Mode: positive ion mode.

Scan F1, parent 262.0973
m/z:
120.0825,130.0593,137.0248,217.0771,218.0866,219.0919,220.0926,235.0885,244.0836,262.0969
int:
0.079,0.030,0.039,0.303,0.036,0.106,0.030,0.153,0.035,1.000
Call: C16H12N3O+; most likely C16H11N3O as [M+H]+. No structure assigned. RT = 2.9 min.
Peak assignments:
- 217.0771 C15H9N2+
- 219.0919 C15H11N2+
- 235.0885 C15H11N2O+
- 262.0969 precursor
Chance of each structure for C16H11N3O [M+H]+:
- 10H-indolo[3,2-b]quinoline-11-carboxamide, NC(=O)c1c2ccccc2nc2c1[nH]c1ccccc12 53%
- something else 47%

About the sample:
Organism: Bacillus subtilis
MS platform: maXis
Genotype: morphotype ML
Strain: EA-CB0015
Title: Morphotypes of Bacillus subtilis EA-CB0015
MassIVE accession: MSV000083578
